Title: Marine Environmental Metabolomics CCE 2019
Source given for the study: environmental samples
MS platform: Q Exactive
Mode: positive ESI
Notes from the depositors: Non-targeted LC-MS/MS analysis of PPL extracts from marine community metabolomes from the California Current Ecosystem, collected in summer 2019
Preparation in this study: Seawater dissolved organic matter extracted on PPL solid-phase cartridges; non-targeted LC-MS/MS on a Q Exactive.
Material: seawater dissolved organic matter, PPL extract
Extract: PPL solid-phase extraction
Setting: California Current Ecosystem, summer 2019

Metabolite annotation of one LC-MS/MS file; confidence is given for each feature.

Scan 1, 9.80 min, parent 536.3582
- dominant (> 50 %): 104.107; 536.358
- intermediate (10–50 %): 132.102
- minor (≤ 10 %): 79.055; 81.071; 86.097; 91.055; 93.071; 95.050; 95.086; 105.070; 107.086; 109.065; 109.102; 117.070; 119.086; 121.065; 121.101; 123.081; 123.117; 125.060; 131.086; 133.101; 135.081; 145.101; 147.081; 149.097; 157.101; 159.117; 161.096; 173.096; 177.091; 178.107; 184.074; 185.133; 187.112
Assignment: The ion is C30H50NO7+. (p = 0.99).
Annotated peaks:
m/z 536.358 C30H50NO7+ (precursor)
m/z 178.107 C7H16NO4+
m/z 135.081 C9H11O+
m/z 132.102 C6H14NO2+
m/z 119.086 C9H11+
m/z 104.107 C5H14NO+
m/z 95.086 C7H11+
m/z 93.071 C7H9+
m/z 86.097 C5H12N+
m/z 81.071 C6H9+

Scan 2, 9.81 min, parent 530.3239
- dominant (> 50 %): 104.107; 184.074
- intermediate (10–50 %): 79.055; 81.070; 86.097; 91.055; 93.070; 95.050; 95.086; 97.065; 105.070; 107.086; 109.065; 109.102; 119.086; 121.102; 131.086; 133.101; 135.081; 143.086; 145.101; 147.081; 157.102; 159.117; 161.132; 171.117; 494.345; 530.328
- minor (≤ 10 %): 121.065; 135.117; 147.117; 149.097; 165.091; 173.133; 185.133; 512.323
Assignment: LPC 19:4, C27H48NO7P, [M+H]+; lysophosphatidylcholine by its class-specific fragments. Double-bond position and branching are not determined.
Annotated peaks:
m/z 530.328 C27H49NO7P+ (precursor)
m/z 185.133 C14H17+
m/z 184.074 C5H15NO4P+
m/z 173.133 C13H17+
m/z 171.117 C13H15+
m/z 165.091 C10H13O2+
m/z 161.132 C12H17+
m/z 159.117 C12H15+
m/z 157.102 C12H13+
m/z 149.097 C10H13O+
m/z 147.117 C11H15+
m/z 147.081 C10H11O+
m/z 143.086 C11H11+
m/z 135.117 C10H15+
m/z 135.081 C9H11O+
m/z 131.086 C10H11+
m/z 121.102 C9H13+
m/z 121.065 C8H9O+
m/z 119.086 C9H11+
m/z 109.102 C8H13+
m/z 109.065 C7H9O+
m/z 107.086 C8H11+
m/z 105.070 C8H9+
m/z 104.107 C5H14NO+
m/z 97.065 C6H9O+
m/z 95.086 C7H11+
m/z 95.050 C6H7O+
m/z 93.070 C7H9+
m/z 91.055 C7H7+
m/z 86.097 C5H12N+
m/z 81.070 C6H9+
m/z 79.055 C6H7+

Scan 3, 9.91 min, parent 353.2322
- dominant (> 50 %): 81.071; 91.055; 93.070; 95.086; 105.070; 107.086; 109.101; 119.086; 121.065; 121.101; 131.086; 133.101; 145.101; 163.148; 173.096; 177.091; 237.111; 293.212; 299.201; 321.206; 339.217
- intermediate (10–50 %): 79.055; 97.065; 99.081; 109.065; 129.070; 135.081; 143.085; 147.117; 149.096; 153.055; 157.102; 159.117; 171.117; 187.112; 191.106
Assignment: The ion is C20H33O5+. (p = 1.00).
Annotated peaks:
m/z 339.217 C19H31O5+ loss of CH2
m/z 299.201 C20H27O2+ loss of 3 H2O
m/z 293.212 C18H29O3+ loss of C2H4O2
m/z 191.106 C12H15O2+
m/z 187.112 C13H15O+
m/z 177.091 C11H13O2+
m/z 173.096 C12H13O+
m/z 171.117 C13H15+
m/z 163.148 C12H19+
m/z 159.117 C12H15+
m/z 157.102 C12H13+
m/z 153.055 C8H9O3+
m/z 149.096 C10H13O+
m/z 147.117 C11H15+
m/z 143.085 C11H11+
m/z 135.081 C9H11O+
m/z 131.086 C10H11+
m/z 129.070 C10H9+
m/z 121.101 C9H13+
m/z 121.065 C8H9O+
m/z 119.086 C9H11+
m/z 109.101 C8H13+
m/z 109.065 C7H9O+
m/z 107.086 C8H11+
m/z 105.070 C8H9+
m/z 99.081 C6H11O+
m/z 97.065 C6H9O+
m/z 95.086 C7H11+
m/z 93.070 C7H9+
m/z 91.055 C7H7+
m/z 81.071 C6H9+
m/z 79.055 C6H7+

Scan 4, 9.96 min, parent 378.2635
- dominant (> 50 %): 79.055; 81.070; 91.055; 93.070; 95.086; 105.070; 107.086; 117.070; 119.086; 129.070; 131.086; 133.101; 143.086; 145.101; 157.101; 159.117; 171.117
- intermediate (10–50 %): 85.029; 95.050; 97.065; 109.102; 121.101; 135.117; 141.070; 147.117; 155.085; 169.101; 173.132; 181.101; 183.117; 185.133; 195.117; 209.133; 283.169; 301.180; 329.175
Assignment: The ion is C22H36NO4+. (p = 1.00).
Annotated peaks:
m/z 195.117 C15H15+
m/z 185.133 C14H17+
m/z 183.117 C14H15+
m/z 181.101 C14H13+
m/z 173.132 C13H17+
m/z 171.117 C13H15+
m/z 169.101 C13H13+
m/z 159.117 C12H15+
m/z 157.101 C12H13+
m/z 155.085 C12H11+
m/z 147.117 C11H15+
m/z 143.086 C11H11+
m/z 141.070 C11H9+
m/z 135.117 C10H15+
m/z 131.086 C10H11+
m/z 129.070 C10H9+
m/z 121.101 C9H13+
m/z 119.086 C9H11+
m/z 117.070 C9H9+
m/z 109.102 C8H13+
m/z 107.086 C8H11+
m/z 105.070 C8H9+
m/z 97.065 C6H9O+
m/z 95.086 C7H11+
m/z 95.050 C6H7O+
m/z 93.070 C7H9+
m/z 91.055 C7H7+
m/z 85.029 C4H5O2+
m/z 81.070 C6H9+
m/z 79.055 C6H7+

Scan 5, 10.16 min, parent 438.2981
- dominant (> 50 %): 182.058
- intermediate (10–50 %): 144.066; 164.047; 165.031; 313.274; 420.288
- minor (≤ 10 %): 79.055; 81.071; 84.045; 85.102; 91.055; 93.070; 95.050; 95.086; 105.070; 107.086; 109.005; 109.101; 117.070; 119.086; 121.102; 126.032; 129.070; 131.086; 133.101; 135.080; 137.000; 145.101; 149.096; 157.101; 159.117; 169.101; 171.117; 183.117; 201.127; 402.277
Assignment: Likely formula C21H44NO6P ([M+H]+, ion C21H45NO6P+). (p = 0.91).
Annotated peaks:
m/z 420.288 C21H43NO5P+ loss of H2O
m/z 182.058 C5H13NO4P+
m/z 165.031 C5H10O4P+
m/z 164.047 C5H11NO3P+
m/z 144.066 C6H10NO3+
m/z 137.000 C3H6O4P+
m/z 126.032 C2H9NO3P+
m/z 119.086 C9H11+
m/z 109.101 C8H13+
m/z 109.005 C2H6O3P+
m/z 105.070 C8H9+
m/z 95.086 C7H11+
m/z 81.071 C6H9+

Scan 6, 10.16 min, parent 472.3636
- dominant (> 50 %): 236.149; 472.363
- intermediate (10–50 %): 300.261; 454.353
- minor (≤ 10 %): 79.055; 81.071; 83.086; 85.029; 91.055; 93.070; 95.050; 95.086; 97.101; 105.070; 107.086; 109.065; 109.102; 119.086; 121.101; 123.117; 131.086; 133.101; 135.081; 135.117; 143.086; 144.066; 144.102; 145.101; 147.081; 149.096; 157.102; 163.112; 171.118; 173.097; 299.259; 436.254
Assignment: LDGTS 16:1, C26H49NO6, [M+H]+; lyso-DGTS or lyso-DGTA betaine lipid by its class-specific fragments. Double-bond position and branching are not determined.
Annotated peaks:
m/z 472.363 C26H50NO6+ (precursor)
m/z 454.353 C26H48NO5+ loss of H2O
m/z 299.259 C18H35O3+
m/z 236.149 C10H22NO5+
m/z 173.097 C12H13O+
m/z 171.118 C13H15+
m/z 163.112 C11H15O+
m/z 157.102 C12H13+
m/z 149.096 C10H13O+
m/z 147.081 C10H11O+
m/z 144.102 C7H14NO2+
m/z 144.066 C6H10NO3+
m/z 143.086 C11H11+
m/z 135.117 C10H15+
m/z 135.081 C9H11O+
m/z 131.086 C10H11+
m/z 123.117 C9H15+
m/z 121.101 C9H13+
m/z 119.086 C9H11+
m/z 109.102 C8H13+
m/z 109.065 C7H9O+
m/z 107.086 C8H11+
m/z 105.070 C8H9+
m/z 97.101 C7H13+
m/z 95.086 C7H11+
m/z 95.050 C6H7O+
m/z 93.070 C7H9+
m/z 91.055 C7H7+
m/z 85.029 C4H5O2+
m/z 83.086 C6H11+
m/z 81.071 C6H9+
m/z 79.055 C6H7+

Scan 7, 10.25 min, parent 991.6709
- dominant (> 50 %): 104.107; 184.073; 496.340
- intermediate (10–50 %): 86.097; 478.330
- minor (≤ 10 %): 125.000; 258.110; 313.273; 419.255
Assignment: The ion is C48H101N2O14P2+. Likely class: Glycerophospholipids. (p = 0.98).
Annotated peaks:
m/z 478.330 C24H49NO6P+
m/z 184.073 C5H15NO4P+
m/z 125.000 C2H6O4P+
m/z 104.107 C5H14NO+
m/z 86.097 C5H12N+

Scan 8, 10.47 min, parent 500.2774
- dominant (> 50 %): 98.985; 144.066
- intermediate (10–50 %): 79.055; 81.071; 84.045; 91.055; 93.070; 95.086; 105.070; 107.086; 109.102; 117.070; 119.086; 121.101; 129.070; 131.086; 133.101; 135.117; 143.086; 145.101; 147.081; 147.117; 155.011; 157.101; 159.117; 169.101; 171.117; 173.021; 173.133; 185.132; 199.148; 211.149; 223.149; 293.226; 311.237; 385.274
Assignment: The ion is C25H43NO7P+. (p = 0.94).
Annotated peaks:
m/z 293.226 C15H34O3P+
m/z 223.149 C17H19+
m/z 211.149 C16H19+
m/z 199.148 C15H19+
m/z 185.132 C14H17+
m/z 173.133 C13H17+
m/z 173.021 C3H10O6P+
m/z 171.117 C13H15+
m/z 169.101 C13H13+
m/z 159.117 C12H15+
m/z 157.101 C12H13+
m/z 155.011 C3H8O5P+
m/z 147.117 C11H15+
m/z 147.081 C10H11O+
m/z 143.086 C11H11+
m/z 135.117 C10H15+
m/z 131.086 C10H11+
m/z 129.070 C10H9+
m/z 121.101 C9H13+
m/z 119.086 C9H11+
m/z 117.070 C9H9+
m/z 109.102 C8H13+
m/z 107.086 C8H11+
m/z 105.070 C8H9+
m/z 98.985 H4O4P+
m/z 95.086 C7H11+
m/z 93.070 C7H9+
m/z 91.055 C7H7+
m/z 81.071 C6H9+
m/z 79.055 C6H7+

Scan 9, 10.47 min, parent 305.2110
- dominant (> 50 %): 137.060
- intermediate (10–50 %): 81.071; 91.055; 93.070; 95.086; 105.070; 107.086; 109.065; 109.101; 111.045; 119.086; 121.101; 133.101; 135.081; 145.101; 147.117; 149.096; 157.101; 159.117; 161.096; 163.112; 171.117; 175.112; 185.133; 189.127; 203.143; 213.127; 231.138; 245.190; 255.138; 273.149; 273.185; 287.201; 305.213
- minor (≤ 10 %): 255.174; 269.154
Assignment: The ion is C19H29O3+. (p = 1.00).
Annotated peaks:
m/z 305.213 C19H29O3+ (precursor)
m/z 287.201 C19H27O2+ loss of H2O
m/z 273.185 C18H25O2+ loss of CH4O
m/z 255.174 C18H23O+ loss of CH6O2
m/z 245.190 C17H25O+ loss of C2H4O2
m/z 231.138 C15H19O2+ loss of C4H10O
m/z 203.143 C14H19O+
m/z 189.127 C13H17O+
m/z 185.133 C14H17+
m/z 175.112 C12H15O+
m/z 171.117 C13H15+
m/z 163.112 C11H15O+
m/z 161.096 C11H13O+
m/z 159.117 C12H15+
m/z 157.101 C12H13+
m/z 149.096 C10H13O+
m/z 147.117 C11H15+
m/z 137.060 C8H9O2+
m/z 135.081 C9H11O+
m/z 121.101 C9H13+
m/z 119.086 C9H11+
m/z 111.045 C6H7O2+
m/z 109.101 C8H13+
m/z 109.065 C7H9O+
m/z 107.086 C8H11+
m/z 105.070 C8H9+
m/z 95.086 C7H11+
m/z 93.070 C7H9+
m/z 91.055 C7H7+
m/z 81.071 C6H9+

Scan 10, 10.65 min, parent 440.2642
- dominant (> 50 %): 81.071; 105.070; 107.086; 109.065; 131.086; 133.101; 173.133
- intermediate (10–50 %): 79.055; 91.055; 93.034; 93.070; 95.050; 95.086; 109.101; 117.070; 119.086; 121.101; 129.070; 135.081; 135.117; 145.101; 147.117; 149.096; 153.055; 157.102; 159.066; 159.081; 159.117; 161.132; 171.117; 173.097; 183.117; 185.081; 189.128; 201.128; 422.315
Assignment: Likely formula C23H34O7 ([M+NH4]+, ion C23H38NO7+). (p = 0.95).
Annotated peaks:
m/z 201.128 C14H17O+
m/z 189.128 C13H17O+
m/z 185.081 C9H13O4+
m/z 183.117 C14H15+
m/z 173.133 C13H17+
m/z 173.097 C12H13O+
m/z 171.117 C13H15+
m/z 161.132 C12H17+
m/z 159.117 C12H15+
m/z 159.081 C11H11O+
m/z 159.066 C7H11O4+
m/z 157.102 C12H13+
m/z 153.055 C8H9O3+
m/z 149.096 C10H13O+
m/z 147.117 C11H15+
m/z 135.117 C10H15+
m/z 135.081 C9H11O+
m/z 131.086 C10H11+
m/z 129.070 C10H9+
m/z 121.101 C9H13+
m/z 119.086 C9H11+
m/z 117.070 C9H9+
m/z 109.101 C8H13+
m/z 109.065 C7H9O+
m/z 107.086 C8H11+
m/z 105.070 C8H9+
m/z 95.086 C7H11+
m/z 95.050 C6H7O+
m/z 93.070 C7H9+
m/z 93.034 C6H5O+
m/z 91.055 C7H7+
m/z 81.071 C6H9+
m/z 79.055 C6H7+

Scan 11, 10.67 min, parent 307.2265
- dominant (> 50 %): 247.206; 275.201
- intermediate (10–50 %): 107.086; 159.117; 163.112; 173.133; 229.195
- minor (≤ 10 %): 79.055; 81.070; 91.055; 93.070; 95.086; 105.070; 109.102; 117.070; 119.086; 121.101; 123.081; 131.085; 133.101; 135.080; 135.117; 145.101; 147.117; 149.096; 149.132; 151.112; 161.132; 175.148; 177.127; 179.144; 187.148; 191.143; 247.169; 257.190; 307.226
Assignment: Likely formula C19H30O3 ([M+H]+, ion C19H31O3+). (p = 0.90).
Annotated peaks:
m/z 307.226 C19H31O3+ (precursor)
m/z 275.201 C18H27O2+ loss of CH4O
m/z 257.190 C18H25O+ loss of CH6O2
m/z 247.206 C17H27O+ loss of C2H4O2
m/z 247.169 C16H23O2+ loss of C3H8O
m/z 229.195 C17H25+ loss of C2H6O3
m/z 191.143 C13H19O+
m/z 187.148 C14H19+
m/z 175.148 C13H19+
m/z 173.133 C13H17+
m/z 163.112 C11H15O+
m/z 161.132 C12H17+
m/z 159.117 C12H15+
m/z 149.132 C11H17+
m/z 149.096 C10H13O+
m/z 147.117 C11H15+
m/z 135.117 C10H15+
m/z 135.080 C9H11O+
m/z 131.085 C10H11+
m/z 123.081 C8H11O+
m/z 121.101 C9H13+
m/z 119.086 C9H11+
m/z 117.070 C9H9+
m/z 109.102 C8H13+
m/z 107.086 C8H11+
m/z 105.070 C8H9+
m/z 95.086 C7H11+
m/z 93.070 C7H9+
m/z 91.055 C7H7+
m/z 81.070 C6H9+
m/z 79.055 C6H7+

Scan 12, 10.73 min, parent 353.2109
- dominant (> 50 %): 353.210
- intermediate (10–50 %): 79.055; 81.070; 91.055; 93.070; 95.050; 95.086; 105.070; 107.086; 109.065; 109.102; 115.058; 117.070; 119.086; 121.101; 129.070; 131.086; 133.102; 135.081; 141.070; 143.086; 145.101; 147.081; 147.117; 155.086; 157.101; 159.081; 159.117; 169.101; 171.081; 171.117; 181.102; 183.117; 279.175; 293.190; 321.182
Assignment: The ion is C23H29O3+. (p = 1.00).
Annotated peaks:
m/z 353.210 C23H29O3+ (precursor)
m/z 293.190 C21H25O+ loss of C2H4O2
m/z 279.175 C20H23O+ loss of C3H6O2
m/z 183.117 C14H15+
m/z 181.102 C14H13+
m/z 171.117 C13H15+
m/z 171.081 C12H11O+
m/z 169.101 C13H13+
m/z 159.117 C12H15+
m/z 159.081 C11H11O+
m/z 157.101 C12H13+
m/z 155.086 C12H11+
m/z 147.117 C11H15+
m/z 147.081 C10H11O+
m/z 143.086 C11H11+
m/z 141.070 C11H9+
m/z 135.081 C9H11O+
m/z 131.086 C10H11+
m/z 129.070 C10H9+
m/z 121.101 C9H13+
m/z 119.086 C9H11+
m/z 117.070 C9H9+
m/z 109.102 C8H13+
m/z 109.065 C7H9O+
m/z 107.086 C8H11+
m/z 105.070 C8H9+
m/z 95.086 C7H11+
m/z 95.050 C6H7O+
m/z 93.070 C7H9+
m/z 91.055 C7H7+
m/z 81.070 C6H9+
m/z 79.055 C6H7+

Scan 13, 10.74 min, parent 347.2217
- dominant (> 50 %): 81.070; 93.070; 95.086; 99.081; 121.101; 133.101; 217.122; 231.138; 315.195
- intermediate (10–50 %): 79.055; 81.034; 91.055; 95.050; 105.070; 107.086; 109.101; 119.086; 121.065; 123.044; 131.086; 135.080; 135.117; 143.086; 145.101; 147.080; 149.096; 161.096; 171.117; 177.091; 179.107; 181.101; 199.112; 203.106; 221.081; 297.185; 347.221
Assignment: The ion is C21H31O4+. (p = 1.00).
Annotated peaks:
m/z 347.221 C21H31O4+ (precursor)
m/z 297.185 C20H25O2+ loss of CH6O2
m/z 231.138 C15H19O2+
m/z 221.081 C12H13O4+
m/z 217.122 C14H17O2+
m/z 199.112 C14H15O+
m/z 179.107 C11H15O2+
m/z 177.091 C11H13O2+
m/z 171.117 C13H15+
m/z 161.096 C11H13O+
m/z 149.096 C10H13O+
m/z 147.080 C10H11O+
m/z 143.086 C11H11+
m/z 135.117 C10H15+
m/z 135.080 C9H11O+
m/z 131.086 C10H11+
m/z 123.044 C7H7O2+
m/z 121.101 C9H13+
m/z 121.065 C8H9O+
m/z 119.086 C9H11+
m/z 109.101 C8H13+
m/z 107.086 C8H11+
m/z 105.070 C8H9+
m/z 99.081 C6H11O+
m/z 95.086 C7H11+
m/z 95.050 C6H7O+
m/z 93.070 C7H9+
m/z 91.055 C7H7+
m/z 81.070 C6H9+
m/z 81.034 C5H5O+
m/z 79.055 C6H7+

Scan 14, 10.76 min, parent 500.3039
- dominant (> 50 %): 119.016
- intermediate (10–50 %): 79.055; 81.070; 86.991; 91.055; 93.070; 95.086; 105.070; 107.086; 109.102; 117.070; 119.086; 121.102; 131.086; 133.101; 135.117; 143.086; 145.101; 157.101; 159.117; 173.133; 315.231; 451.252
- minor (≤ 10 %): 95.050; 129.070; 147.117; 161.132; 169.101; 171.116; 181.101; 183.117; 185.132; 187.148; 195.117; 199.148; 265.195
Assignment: Likely formula C26H42O6S ([M+NH4]+, ion C26H46NO6S+). (p = 0.92).
Annotated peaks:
m/z 451.252 C25H39O5S+ loss of CH7NO
m/z 265.195 C20H25+
m/z 195.117 C15H15+
m/z 187.148 C14H19+
m/z 185.132 C14H17+
m/z 183.117 C14H15+
m/z 181.101 C14H13+
m/z 173.133 C13H17+
m/z 171.116 C13H15+
m/z 161.132 C12H17+
m/z 159.117 C12H15+
m/z 157.101 C12H13+
m/z 147.117 C11H15+
m/z 143.086 C11H11+
m/z 135.117 C10H15+
m/z 131.086 C10H11+
m/z 129.070 C10H9+
m/z 121.102 C9H13+
m/z 119.086 C9H11+
m/z 119.016 C4H7O2S+
m/z 117.070 C9H9+
m/z 109.102 C8H13+
m/z 107.086 C8H11+
m/z 105.070 C8H9+
m/z 95.086 C7H11+
m/z 95.050 C6H7O+
m/z 93.070 C7H9+
m/z 91.055 C7H7+
m/z 86.991 C3H3OS+
m/z 81.070 C6H9+
m/z 79.055 C6H7+

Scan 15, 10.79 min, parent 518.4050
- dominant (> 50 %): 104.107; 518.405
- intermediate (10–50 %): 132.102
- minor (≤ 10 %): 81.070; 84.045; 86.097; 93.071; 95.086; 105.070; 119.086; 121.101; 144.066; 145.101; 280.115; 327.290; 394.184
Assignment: The ion is C28H56NO7+. (p = 0.98).
Annotated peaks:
m/z 518.405 C28H56NO7+ (precursor)
m/z 144.066 C6H10NO3+
m/z 132.102 C6H14NO2+
m/z 104.107 C5H14NO+

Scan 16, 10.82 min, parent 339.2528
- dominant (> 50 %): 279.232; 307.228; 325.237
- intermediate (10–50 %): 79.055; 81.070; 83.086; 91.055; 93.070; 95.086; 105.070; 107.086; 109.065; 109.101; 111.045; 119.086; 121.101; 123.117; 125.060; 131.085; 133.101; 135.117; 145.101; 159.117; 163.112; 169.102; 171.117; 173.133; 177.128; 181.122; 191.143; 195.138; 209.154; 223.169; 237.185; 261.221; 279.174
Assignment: The ion is C20H35O4+. (p = 0.99).
Annotated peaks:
m/z 307.228 C19H31O3+ loss of CH4O
m/z 279.232 C18H31O2+ loss of C2H4O2
m/z 261.221 C18H29O+ loss of C2H6O3
m/z 237.185 C15H25O2+
m/z 223.169 C14H23O2+
m/z 209.154 C13H21O2+
m/z 195.138 C12H19O2+
m/z 191.143 C13H19O+
m/z 177.128 C12H17O+
m/z 173.133 C13H17+
m/z 171.117 C13H15+
m/z 169.102 C13H13+
m/z 163.112 C11H15O+
m/z 159.117 C12H15+
m/z 135.117 C10H15+
m/z 131.085 C10H11+
m/z 125.060 C7H9O2+
m/z 123.117 C9H15+
m/z 121.101 C9H13+
m/z 119.086 C9H11+
m/z 111.045 C6H7O2+
m/z 109.101 C8H13+
m/z 109.065 C7H9O+
m/z 107.086 C8H11+
m/z 105.070 C8H9+
m/z 95.086 C7H11+
m/z 93.070 C7H9+
m/z 91.055 C7H7+
m/z 83.086 C6H11+
m/z 81.070 C6H9+
m/z 79.055 C6H7+

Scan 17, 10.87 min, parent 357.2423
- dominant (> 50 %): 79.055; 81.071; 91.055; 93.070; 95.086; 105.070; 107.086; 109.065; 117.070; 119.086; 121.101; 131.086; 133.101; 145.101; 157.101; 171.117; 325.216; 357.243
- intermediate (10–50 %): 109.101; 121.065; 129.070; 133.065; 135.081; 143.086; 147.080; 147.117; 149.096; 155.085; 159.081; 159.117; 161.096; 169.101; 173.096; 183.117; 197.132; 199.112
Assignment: The ion is C23H33O3+. (p = 1.00).
Annotated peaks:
m/z 357.243 C23H33O3+ (precursor)
m/z 199.112 C14H15O+
m/z 183.117 C14H15+
m/z 173.096 C12H13O+
m/z 171.117 C13H15+
m/z 169.101 C13H13+
m/z 161.096 C11H13O+
m/z 159.117 C12H15+
m/z 159.081 C11H11O+
m/z 157.101 C12H13+
m/z 155.085 C12H11+
m/z 149.096 C10H13O+
m/z 147.117 C11H15+
m/z 147.080 C10H11O+
m/z 143.086 C11H11+
m/z 135.081 C9H11O+
m/z 133.065 C9H9O+
m/z 131.086 C10H11+
m/z 129.070 C10H9+
m/z 121.101 C9H13+
m/z 121.065 C8H9O+
m/z 119.086 C9H11+
m/z 117.070 C9H9+
m/z 109.101 C8H13+
m/z 109.065 C7H9O+
m/z 107.086 C8H11+
m/z 105.070 C8H9+
m/z 95.086 C7H11+
m/z 93.070 C7H9+
m/z 91.055 C7H7+
m/z 81.071 C6H9+
m/z 79.055 C6H7+

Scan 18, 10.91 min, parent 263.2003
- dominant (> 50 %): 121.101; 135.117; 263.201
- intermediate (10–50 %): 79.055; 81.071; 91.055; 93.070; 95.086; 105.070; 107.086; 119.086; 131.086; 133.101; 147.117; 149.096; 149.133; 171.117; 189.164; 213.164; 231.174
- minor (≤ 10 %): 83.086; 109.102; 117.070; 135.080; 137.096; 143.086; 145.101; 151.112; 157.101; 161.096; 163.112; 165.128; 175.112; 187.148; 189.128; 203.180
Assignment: The ion is C17H27O2+. (p = 1.00).
Annotated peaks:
m/z 263.201 C17H27O2+ (precursor)
m/z 231.174 C16H23O+ loss of CH4O
m/z 213.164 C16H21+ loss of CH6O2
m/z 203.180 C15H23+ loss of C2H4O2
m/z 189.164 C14H21+ loss of C3H6O2
m/z 189.128 C13H17O+ loss of C4H10O
m/z 187.148 C14H19+ loss of C3H8O2
m/z 175.112 C12H15O+ loss of C5H12O
m/z 165.128 C11H17O+ loss of C6H10O
m/z 163.112 C11H15O+
m/z 161.096 C11H13O+
m/z 151.112 C10H15O+
m/z 149.133 C11H17+
m/z 149.096 C10H13O+
m/z 147.117 C11H15+
m/z 143.086 C11H11+
m/z 137.096 C9H13O+
m/z 135.117 C10H15+
m/z 135.080 C9H11O+
m/z 131.086 C10H11+
m/z 121.101 C9H13+
m/z 119.086 C9H11+
m/z 117.070 C9H9+
m/z 109.102 C8H13+
m/z 107.086 C8H11+
m/z 105.070 C8H9+
m/z 95.086 C7H11+
m/z 93.070 C7H9+
m/z 91.055 C7H7+
m/z 83.086 C6H11+
m/z 81.071 C6H9+
m/z 79.055 C6H7+
